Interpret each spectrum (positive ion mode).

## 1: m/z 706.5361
94.0694:72 164.0857:64 164.9348:70 174.0172:88[C2H9NO6P+] 184.0740:999 184.1109:75[C13H14N+] 186.0807:65 240.1152:57 335.0931:58 350.2920:68[C18H40NO5+] 352.1899:61 376.3194:58[C24H42NO2+] 377.3265:70[C21H45O5+] 402.2244:58[C16H37NO8P+] 479.3332:63 519.4064:70 520.3718:60 523.4099:61[C28H60O6P+] 562.4180:64 591.9955:65 706.5273:113 706.5422:120[C38H77NO8P+ precursor]
Lipid: PC 30:0 (C38H76NO8P, [M+H]+). Elutes at 523 s.

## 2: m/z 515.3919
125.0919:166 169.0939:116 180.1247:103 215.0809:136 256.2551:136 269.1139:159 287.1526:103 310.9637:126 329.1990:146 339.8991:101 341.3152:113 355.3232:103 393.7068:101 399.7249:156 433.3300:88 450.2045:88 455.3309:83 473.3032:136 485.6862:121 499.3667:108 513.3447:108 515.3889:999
Unknown. Elutes at 539 s.

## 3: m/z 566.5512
115.0717:54 123.0438:48[C7H7O2+] 133.1022:64 135.1164:51[C10H15+] 152.0323:64 253.2720:77 255.1410:48 264.2285:72 264.2701:999[C18H34N+] 265.2715:232 282.2791:272[C18H36NO+] 283.2774:110 284.2906:64 299.2973:48 300.3058:87 309.3464:54 310.3130:203 327.3332:50 329.1991:49 338.3361:56 504.4482:52 549.5397:82
ceramide; Cer 18:1;O2/18:0; C36H71NO3; [M+H]+. Double-bond positions are not determined. Elutes at 674 s.

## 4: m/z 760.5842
98.0338:209 125.0007:100[C2H6O4P+] 182.2224:75 183.2085:93 184.0735:999 185.0770:182 185.1211:125 186.0852:73 186.2209:71[C12H28N+] 191.1439:164[C13H19O+] 283.1982:182 551.4958:86 573.4976:102[C34H70O4P+] 605.7184:68 619.4680:146[C34H68O7P+] 623.5185:77[C38H72O4P+] 624.4916:96 698.4825:118 756.5659:61 756.9971:96 758.5676:80 760.5833:237[C42H83NO8P+ precursor]
phosphatidylcholine; PC 34:1; C42H82NO8P; [M+H]+. Elutes at 711 s.

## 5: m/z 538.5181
96.0870:142 119.9563:120 135.1161:118[C10H15+] 189.0196:158 224.2396:131 236.2397:125 239.2470:138 252.2796:147 253.2642:127 253.3148:136 256.2628:171[C16H34NO+] 257.2659:127 264.2669:999[C18H34N+] 265.2743:289 282.2794:530[C18H36NO+] 283.2870:188 309.8145:123 311.2888:193 312.2966:123 374.2202:125 408.7887:127 495.8096:114
Fragments are those of a ceramide. Mass fits Cer 18:1;O2/16:0, C34H67NO3, as [M+H]+. Elutes at 763 s.

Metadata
Organism or sample type: Mus musculus
Acquired on: maXis
Health: healthy
Genotype: germ free
Sex: female
Extract: methanol-water (1:1)
Method: extraction methanol-water (1:1); C18 positive ESI
Dataset: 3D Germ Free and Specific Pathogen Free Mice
